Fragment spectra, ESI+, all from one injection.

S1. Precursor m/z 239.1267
215.007 13
197.010 10
165.091 13 C10H13O2+ (loss of C3H6O2)
163.075 100 C10H11O2+ (loss of C3H8O2)
162.987 18
117.091 11 C6H13O2+
105.033 23 C7H5O+
91.056 13
Which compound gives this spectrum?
C13H19O4+; most likely C13H18O4 as [M+H]+. No structure assigned. Eluted at 86 s.
Ranked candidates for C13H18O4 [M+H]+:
1-(2-hydroxypropoxy)propan-2-yl benzoate, CC(O)COCC(C)OC(=O)c1ccccc1 0.30
3-(3-hydroxypropoxy)propyl benzoate, O=C(OCCCOCCCO)c1ccccc1 0.12
2-(2-hydroxypropoxy)propyl benzoate, CC(O)COC(C)COC(=O)c1ccccc1 0.06
1-(1-hydroxypropan-2-yloxy)propan-2-yl benzoate, CC(CO)OCC(C)OC(=O)c1ccccc1 0.06
2-(1-hydroxypropan-2-yloxy)propyl benzoate, CC(CO)OC(C)COC(=O)c1ccccc1 0.03
not listed 0.43

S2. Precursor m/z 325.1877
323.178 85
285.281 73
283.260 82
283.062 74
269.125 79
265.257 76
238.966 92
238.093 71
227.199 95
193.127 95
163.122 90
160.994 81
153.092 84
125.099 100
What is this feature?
Unassigned. Eluted at 183 s.

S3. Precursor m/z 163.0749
163.074 100 precursor
155.024 7
107.074 8
105.034 28 C7H5O+ (loss of C3H6O)
Which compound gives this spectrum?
Ion formula C10H11O2+; adduct and structure open. Possibly formed in the source. Eluted at 185 s.

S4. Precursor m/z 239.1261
229.008 9
221.145 7
179.074 9
164.078 9
163.077 100 C10H11O2+ (loss of C3H8O2)
163.033 17
117.089 18 C6H13O2+
105.032 7 C7H5O+
99.079 15 C6H11O+
Annotation?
C13H19O4+; most likely C13H18O4 as [M+H]+. No structure assigned. Likely class: Benzene and substituted derivatives. Eluted at 254 s.
Ranked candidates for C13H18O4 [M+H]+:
1-(2-hydroxypropoxy)propan-2-yl benzoate, CC(O)COCC(C)OC(=O)c1ccccc1 0.30
3-(3-hydroxypropoxy)propyl benzoate, O=C(OCCCOCCCO)c1ccccc1 0.12
2-(2-hydroxypropoxy)propyl benzoate, CC(O)COC(C)COC(=O)c1ccccc1 0.06
1-(1-hydroxypropan-2-yloxy)propan-2-yl benzoate, CC(CO)OCC(C)OC(=O)c1ccccc1 0.06
2-(1-hydroxypropan-2-yloxy)propyl benzoate, CC(CO)OC(C)COC(=O)c1ccccc1 0.03
not listed 0.43

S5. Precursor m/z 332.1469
332.146 2 precursor
315.119 11
165.059 2
150.069 4
150.028 2
149.059 100 C9H9O2+ (*CCOC(=O)c1ccccc1)
149.020 7
105.032 6 C7H5O+ benzoyl
Annotation?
Diethylene glycol dibenzoate, O=C(OCCOCCOC(=O)c1ccccc1)c1ccccc1; C18H18O5, [M+NH4]+. No standard was run. Likely class: Benzene and substituted derivatives. Eluted at 287 s.
Ranked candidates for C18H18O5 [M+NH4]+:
Diethylene glycol dibenzoate, O=C(OCCOCCOC(=O)c1ccccc1)c1ccccc1 0.94
not listed 0.06

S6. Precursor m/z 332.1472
315.113 11
152.049 3
150.147 3
150.064 7
150.039 6 C4H8NO5+
149.060 100 C9H9O2+ (*CCOC(=O)c1ccccc1)
Annotation?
Diethylene glycol dibenzoate, O=C(OCCOCCOC(=O)c1ccccc1)c1ccccc1; C18H18O5, [M+NH4]+. No standard was run. Likely class: Benzene and substituted derivatives. Eluted at 493 s.
Ranked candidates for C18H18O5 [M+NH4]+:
Diethylene glycol dibenzoate, O=C(OCCOCCOC(=O)c1ccccc1)c1ccccc1 0.95
not listed 0.05

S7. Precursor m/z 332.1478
301.040 5
296.183 5
271.131 7 C17H19O3+ (loss of CH3NO2)
262.808 8
227.171 5
213.162 7 C16H21+
196.968 6
150.062 8
149.059 100 C9H9O2+ (*CCOC(=O)c1ccccc1)
149.024 15 C8H5O3+
105.033 8 C7H5O+ benzoyl
What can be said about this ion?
Diethylene glycol dibenzoate, O=C(OCCOCCOC(=O)c1ccccc1)c1ccccc1; C18H18O5, [M+NH4]+. No standard was run. Likely class: Benzene and substituted derivatives. Eluted at 510 s.
Ranked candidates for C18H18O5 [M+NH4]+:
Diethylene glycol dibenzoate, O=C(OCCOCCOC(=O)c1ccccc1)c1ccccc1 0.93
not listed 0.07

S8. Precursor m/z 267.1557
267.159 100 precursor
251.162 4
249.161 4
125.057 14 C5H10NaO2+
Best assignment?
Ion formula C13H24NaO4+; adduct and structure open. Eluted at 529 s.

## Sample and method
Instrument: maXis
Study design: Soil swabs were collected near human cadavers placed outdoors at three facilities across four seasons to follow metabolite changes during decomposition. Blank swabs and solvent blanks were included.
Run type: blank
Method: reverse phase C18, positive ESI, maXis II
Project: Postmortem interval prediction using metabolomics - Soil samples during body decomposition
